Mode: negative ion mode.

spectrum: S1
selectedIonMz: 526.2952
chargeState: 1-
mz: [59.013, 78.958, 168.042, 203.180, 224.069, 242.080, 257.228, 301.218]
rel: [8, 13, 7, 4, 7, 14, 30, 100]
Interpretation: Ion C27H45NO7P-, likely [M-H]- of C27H46NO7P; structure open. Likely class: Glycerophospholipids. Estimated probability 0.97. RT = 118 s.
Structure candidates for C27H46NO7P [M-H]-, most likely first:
CCC=CCC=CCC=CCC=CCC=CCCCC(=O)OCC(O)COP(=O)(O)OCCN(C)C (in silico) (15%)
not listed (85%)
Fragment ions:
301.218 C20H29O2-
257.228 C19H29-
242.080 C7H17NO6P-

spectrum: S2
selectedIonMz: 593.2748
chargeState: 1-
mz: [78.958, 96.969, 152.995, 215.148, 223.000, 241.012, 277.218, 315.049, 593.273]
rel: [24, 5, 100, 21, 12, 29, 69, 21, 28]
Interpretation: LPI 18:3, C27H47O12P, [M-H]-; lysophosphatidylinositol by its class-specific fragments. RT = 107 s.
Fragment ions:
593.273 C27H46O12P- precursor
315.049 C9H16O10P-
277.218 C18H29O2-
241.012 C6H10O8P-

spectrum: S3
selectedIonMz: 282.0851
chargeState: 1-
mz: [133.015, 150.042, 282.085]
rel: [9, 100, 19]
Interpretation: Ion formula C10H12N5O5-; adduct and structure open. Likely class: Purine nucleosides. Estimated probability 1.00. RT = 68 s.
Fragment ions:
282.085 C10H12N5O5- precursor
150.042 C4H8NO5-
133.015 C4H5O5-

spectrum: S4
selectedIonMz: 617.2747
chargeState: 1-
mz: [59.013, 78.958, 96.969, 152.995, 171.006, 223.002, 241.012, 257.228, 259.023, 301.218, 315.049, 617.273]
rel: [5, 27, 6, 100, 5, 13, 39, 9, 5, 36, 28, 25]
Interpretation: Lipid: LPI 20:5 (C29H47O12P, [M-H]-). RT = 106 s.
Fragment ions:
617.273 C29H46O12P- precursor
315.049 C9H16O10P-
301.218 C20H29O2-
259.023 C6H12O9P-
257.228 C19H29-
241.012 C6H10O8P-
223.002 C6H8O7P-

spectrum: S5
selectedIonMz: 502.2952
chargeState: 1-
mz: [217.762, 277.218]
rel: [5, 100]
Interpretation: Ion C25H45NO7P-, likely [M-H]- of C25H46NO7P; structure open. Likely class: Glycerophospholipids. Estimated probability 0.99. RT = 124 s.
Structure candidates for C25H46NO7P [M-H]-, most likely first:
CCC=CCC=CCC=CCCCCCCCC(=O)OCC(O)COP(=O)(O)OCCN(C)C (43%)
not listed (57%)
Fragment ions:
277.218 C18H29O2-

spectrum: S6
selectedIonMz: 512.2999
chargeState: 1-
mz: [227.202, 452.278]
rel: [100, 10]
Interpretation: Level 3: LPC 14:0 | C22H46NO7P | [M+HCOO]-. RT = 125 s

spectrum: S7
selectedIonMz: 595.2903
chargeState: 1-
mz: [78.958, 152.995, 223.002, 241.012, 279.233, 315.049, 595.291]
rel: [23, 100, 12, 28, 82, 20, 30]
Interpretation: Lipid: LPI 18:2 (C27H49O12P, [M-H]-). The chain is known only by its carbons and double bonds. RT = 132 s.
Fragment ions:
595.291 C27H48O12P- precursor
315.049 C9H16O10P-
279.233 C18H31O2-
241.012 C6H10O8P-
223.002 C6H8O7P-

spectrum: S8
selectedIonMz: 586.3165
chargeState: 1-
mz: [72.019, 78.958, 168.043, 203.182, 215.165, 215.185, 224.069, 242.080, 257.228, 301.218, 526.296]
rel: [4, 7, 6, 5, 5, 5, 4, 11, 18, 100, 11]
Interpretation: lysophosphatidylcholine; LPC 20:5; C28H48NO7P; [M+HCOO]-. Double-bond position and branching are not determined. RT = 118 s.
Fragment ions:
526.296 C27H45NO7P-
301.218 C20H29O2-
257.228 C19H29-
242.080 C7H17NO6P-
203.182 C15H23-
168.043 C4H11NO4P-

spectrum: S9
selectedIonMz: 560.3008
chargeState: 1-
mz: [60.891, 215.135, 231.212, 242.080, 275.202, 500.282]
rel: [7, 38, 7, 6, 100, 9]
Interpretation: Fragments are those of a lysophosphatidylcholine. Mass fits LPC 18:4, C26H46NO7P, as [M+HCOO]-. Double-bond position and branching are not determined. RT = 107 s.
Fragment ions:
500.282 C25H43NO7P-
275.202 C18H27O2-
231.212 C17H27-

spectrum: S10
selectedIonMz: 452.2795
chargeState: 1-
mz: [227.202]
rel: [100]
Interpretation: Ion formula C21H43NO7P-; adduct and structure open. Likely class: Glycerophospholipids. Possibly formed in the source. Estimated probability 0.98. RT = 130 s.
Fragment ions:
227.202 C14H27O2-

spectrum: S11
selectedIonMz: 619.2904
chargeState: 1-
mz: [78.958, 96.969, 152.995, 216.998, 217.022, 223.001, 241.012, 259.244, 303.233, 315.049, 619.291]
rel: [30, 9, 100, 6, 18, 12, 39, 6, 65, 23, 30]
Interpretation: [M-H]- of LPI 20:4, C29H49O12P (rule-based lipid annotation). The chain is known only by its carbons and double bonds. RT = 125 s.
Fragment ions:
619.291 C29H48O12P- precursor
315.049 C9H16O10P-
303.233 C20H31O2-
259.244 C19H31-
241.012 C6H10O8P-

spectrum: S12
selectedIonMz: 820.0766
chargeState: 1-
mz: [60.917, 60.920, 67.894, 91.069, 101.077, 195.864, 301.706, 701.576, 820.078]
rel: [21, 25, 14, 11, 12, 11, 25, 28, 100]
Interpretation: No confident match or formula. RT = 110 s

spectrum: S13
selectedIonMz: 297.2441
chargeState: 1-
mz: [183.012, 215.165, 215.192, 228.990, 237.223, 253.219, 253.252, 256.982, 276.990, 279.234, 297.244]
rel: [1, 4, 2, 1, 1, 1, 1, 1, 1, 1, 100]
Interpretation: Ion formula C18H33O3-; adduct and structure open. Estimated probability 1.00. RT = 132 s.
Fragment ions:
297.244 C18H33O3- precursor
279.234 C18H31O2-
253.219 C16H29O2-
237.223 C16H29O-
215.165 C12H23O3-

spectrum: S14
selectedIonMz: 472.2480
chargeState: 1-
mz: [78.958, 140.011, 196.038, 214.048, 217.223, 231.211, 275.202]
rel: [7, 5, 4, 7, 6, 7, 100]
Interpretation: [M-H]- of LPE 18:4, C23H40NO7P (rule-based lipid annotation). The chain is known only by its carbons and double bonds. RT = 113 s.
Fragment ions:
275.202 C18H27O2-
196.038 C5H11NO5P-

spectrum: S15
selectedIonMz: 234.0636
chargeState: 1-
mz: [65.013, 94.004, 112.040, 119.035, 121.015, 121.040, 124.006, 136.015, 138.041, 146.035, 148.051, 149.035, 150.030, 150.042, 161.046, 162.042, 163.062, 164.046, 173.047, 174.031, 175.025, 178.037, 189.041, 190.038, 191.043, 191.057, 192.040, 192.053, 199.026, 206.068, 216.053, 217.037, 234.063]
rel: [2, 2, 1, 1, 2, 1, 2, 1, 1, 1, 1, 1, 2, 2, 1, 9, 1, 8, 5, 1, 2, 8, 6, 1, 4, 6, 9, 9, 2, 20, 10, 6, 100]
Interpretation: Ion C9H8N5O3-, likely [M-H]- of C9H9N5O3; structure open. Likely class: Pteridines and derivatives. Estimated probability 0.98. RT = 71 s.
Fragment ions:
234.063 C9H8N5O3- precursor
217.037 C9H5N4O3-
216.053 C9H6N5O2-
206.068 C8H8N5O2-
192.053 C7H6N5O2-
191.057 C8H7N4O2-
190.038 C7H4N5O2-

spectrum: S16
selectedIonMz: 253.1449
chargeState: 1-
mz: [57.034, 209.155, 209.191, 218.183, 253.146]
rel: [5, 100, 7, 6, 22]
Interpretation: Ion formula C14H21O4-; adduct and structure open. Estimated probability 1.00. RT = 86 s.
Fragment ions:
253.146 C14H21O4- precursor
209.155 C13H21O2-

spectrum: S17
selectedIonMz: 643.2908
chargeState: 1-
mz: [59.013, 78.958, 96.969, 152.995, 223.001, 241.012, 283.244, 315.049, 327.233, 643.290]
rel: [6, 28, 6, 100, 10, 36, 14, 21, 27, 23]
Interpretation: LPI 22:6, C31H49O12P, [M-H]-; lysophosphatidylinositol by its class-specific fragments. Double-bond position and branching are not determined. RT = 119 s.
Fragment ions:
643.290 C31H48O12P- precursor
315.049 C9H16O10P-
283.244 C21H31-
241.012 C6H10O8P-
223.001 C6H8O7P-

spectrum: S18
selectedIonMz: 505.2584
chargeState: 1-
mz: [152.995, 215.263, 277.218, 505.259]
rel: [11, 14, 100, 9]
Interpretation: Level 3: LPG 18:3 | C24H43O9P | [M-H]-. RT = 111 s.
Fragment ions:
505.259 C24H42O9P- precursor
277.218 C18H29O2-

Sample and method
Organism: Danio rerio
Instrument: Thermo Q Exactive HF-X Orbitrap
Preparation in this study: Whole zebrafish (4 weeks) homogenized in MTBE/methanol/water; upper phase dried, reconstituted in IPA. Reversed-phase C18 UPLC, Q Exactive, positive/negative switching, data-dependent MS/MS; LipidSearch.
This injection: genotype: tango2 mutant; method: reversed phase C18, positive/negative switching, lipidomics; time: 4 weeks; material: muscle; chromatography: Reversed phase; ACQUITY UPLC BEH C18 (100 x 2.1mm,1.7um)
Title: Lipidomics of Tango2 Deficient and Wildtype Zebrafish Muscle Tissue
